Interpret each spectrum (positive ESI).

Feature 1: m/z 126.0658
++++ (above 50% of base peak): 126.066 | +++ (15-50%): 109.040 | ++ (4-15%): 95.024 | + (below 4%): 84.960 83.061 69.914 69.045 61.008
The ion is C5H8N3O+. Class: Diazines. Estimated probability 1.00.
Annotated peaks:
- 126.066 = C5H8N3O+ (precursor)
- 109.040 = C5H5N2O+
- 95.024 = C4H3N2O+
- 83.061 = C4H7N2+
- 69.045 = C3H5N2+

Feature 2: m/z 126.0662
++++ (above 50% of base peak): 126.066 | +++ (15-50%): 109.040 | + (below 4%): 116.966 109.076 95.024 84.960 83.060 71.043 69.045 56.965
The ion is C5H8N3O+. Estimated probability 1.00.
Annotated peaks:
- 126.066 = C5H8N3O+ (precursor)
- 109.040 = C5H5N2O+
- 95.024 = C4H3N2O+
- 69.045 = C3H5N2+

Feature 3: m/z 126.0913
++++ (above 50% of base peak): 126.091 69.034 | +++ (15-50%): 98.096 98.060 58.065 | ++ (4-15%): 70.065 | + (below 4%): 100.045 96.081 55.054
The ion is C7H12NO+. Estimated probability 1.00.
Annotated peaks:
- 126.091 = C7H12NO+ (precursor)
- 98.096 = C6H12N+
- 98.060 = C5H8NO+
- 70.065 = C4H8N+
- 69.034 = C4H5O+
- 58.065 = C3H8N+

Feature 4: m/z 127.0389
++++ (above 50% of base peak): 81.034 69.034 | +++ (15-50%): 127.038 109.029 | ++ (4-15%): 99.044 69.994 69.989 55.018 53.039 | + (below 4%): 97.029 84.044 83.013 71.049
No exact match. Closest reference: Monomethyl glutaric acid, COC(=O)CCCC(=O)O ([M+H-H2O]+ 129.0546), shifted by -2.0157 (-H2). (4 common, 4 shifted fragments) That gives C6H7O3+. Treat the relationship as a lead only.
Annotated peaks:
- 127.038 = C6H7O3+ (precursor)
- 109.029 = C6H5O2+
- 99.044 = C5H7O2+
- 97.029 = C5H5O2+
- 83.013 = C4H3O2+
- 81.034 = C5H5O+
- 71.049 = C4H7O+
- 69.034 = C4H5O+
- 55.018 = C3H3O+
- 53.039 = C4H5+

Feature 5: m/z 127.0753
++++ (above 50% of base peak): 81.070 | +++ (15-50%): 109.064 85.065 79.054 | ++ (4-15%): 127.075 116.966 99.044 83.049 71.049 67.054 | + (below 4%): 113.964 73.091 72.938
The ion is C7H11O2+. Estimated probability 1.00.
Annotated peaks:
- 127.075 = C7H11O2+ (precursor)
- 109.064 = C7H9O+
- 99.044 = C5H7O2+
- 85.065 = C5H9O+
- 83.049 = C5H7O+
- 81.070 = C6H9+
- 79.054 = C6H7+
- 71.049 = C4H7O+
- 67.054 = C5H7+

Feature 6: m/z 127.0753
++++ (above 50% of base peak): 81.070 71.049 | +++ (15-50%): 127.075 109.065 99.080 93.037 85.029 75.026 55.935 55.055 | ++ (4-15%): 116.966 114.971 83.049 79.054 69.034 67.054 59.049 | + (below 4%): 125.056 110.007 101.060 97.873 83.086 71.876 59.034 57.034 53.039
The ion is C7H11O2+. Estimated probability 1.00.
Annotated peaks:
- 127.075 = C7H11O2+ (precursor)
- 109.065 = C7H9O+
- 99.080 = C6H11O+
- 85.029 = C4H5O2+
- 83.049 = C5H7O+
- 81.070 = C6H9+
- 79.054 = C6H7+
- 71.049 = C4H7O+
- 69.034 = C4H5O+
- 67.054 = C5H7+
- 59.049 = C3H7O+
- 55.055 = C4H7+

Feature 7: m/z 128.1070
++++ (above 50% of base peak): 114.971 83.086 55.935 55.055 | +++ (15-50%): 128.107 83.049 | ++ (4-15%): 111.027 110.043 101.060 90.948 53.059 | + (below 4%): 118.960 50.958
The ion is C7H14NO+. Estimated probability 0.98.
Annotated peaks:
- 128.107 = C7H14NO+ (precursor)
- 83.086 = C6H11+
- 83.049 = C5H7O+
- 55.055 = C4H7+

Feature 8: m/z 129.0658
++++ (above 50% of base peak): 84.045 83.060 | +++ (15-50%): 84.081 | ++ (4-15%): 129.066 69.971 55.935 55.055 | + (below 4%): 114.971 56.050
The ion is C5H9N2O2+. Estimated probability 1.00.
Annotated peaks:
- 129.066 = C5H9N2O2+ (precursor)
- 84.045 = C4H6NO+
- 83.060 = C4H7N2+
- 55.055 = C4H7+
Chance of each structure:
- 0.30 Glutamine, NC(=O)CCC(N)C(=O)O as [M+H-H2O]+
- 0.17 2-Amino-4-cyanobutanoic acid, N#CCCC(N)C(=O)O as [M+H]+
- 0.06 5-amino-3,4-dihydro-2H-pyrrole-2-carboxylic acid, NC1=NC(C(=O)O)CC1 as [M+H]+
- 0.47 none of these

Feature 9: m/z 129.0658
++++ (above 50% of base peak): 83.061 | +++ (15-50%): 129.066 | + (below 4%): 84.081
The ion is C5H9N2O2+. Class: Carboxylic acids and derivatives. Estimated probability 1.00.
Annotated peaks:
- 129.066 = C5H9N2O2+ (precursor)
- 83.061 = C4H7N2+
Chance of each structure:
- 0.30 Glutamine, NC(=O)CCC(N)C(=O)O as [M+H-H2O]+
- 0.17 2-Amino-4-cyanobutanoic acid, N#CCCC(N)C(=O)O as [M+H]+
- 0.06 5-amino-3,4-dihydro-2H-pyrrole-2-carboxylic acid, NC1=NC(C(=O)O)CC1 as [M+H]+
- 0.47 none of these

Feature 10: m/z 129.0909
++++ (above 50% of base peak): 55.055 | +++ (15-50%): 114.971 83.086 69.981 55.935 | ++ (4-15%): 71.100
C7H13O2+; most likely C7H12O2 as [M+H]+. No structure assigned. Estimated probability 0.97.
Annotated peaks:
- 83.086 = C6H11+
- 55.055 = C4H7+
Chance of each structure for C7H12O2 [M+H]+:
- 0.42 Cyclohexanecarboxylic acid, O=C(O)C1CCCCC1
- 0.09 Cyclohexyl formate, O=COC1CCCCC1
- 0.08 alpha-Emgbl, CCC1(C)CCOC1=O
- 0.41 none of these

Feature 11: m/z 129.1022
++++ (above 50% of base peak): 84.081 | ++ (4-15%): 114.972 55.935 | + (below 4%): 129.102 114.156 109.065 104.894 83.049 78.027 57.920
C6H13N2O+; most likely C6H12N2O as [M+H]+. No structure assigned. Class: Carboxylic acids and derivatives. Estimated probability 0.98.
Annotated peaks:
- 129.102 = C6H13N2O+ (precursor)
- 84.081 = C5H10N+
Chance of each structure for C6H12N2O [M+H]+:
- 0.31 NC1CCCCNC1=O
- 0.69 none of these

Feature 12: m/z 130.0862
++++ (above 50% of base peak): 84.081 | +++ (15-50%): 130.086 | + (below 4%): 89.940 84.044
C6H12NO2+; most likely C6H11NO2 as [M+H]+. No structure assigned. Class: Carboxylic acids and derivatives. Estimated probability 0.96.
Annotated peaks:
- 130.086 = C6H12NO2+ (precursor)
- 84.081 = C5H10N+
Chance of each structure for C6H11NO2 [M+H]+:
- 0.48 Pipecolic acid, O=C(O)C1CCCCN1
- 0.04 N-Methyl-L-proline, CN1CCCC1C(=O)O
- 0.48 none of these
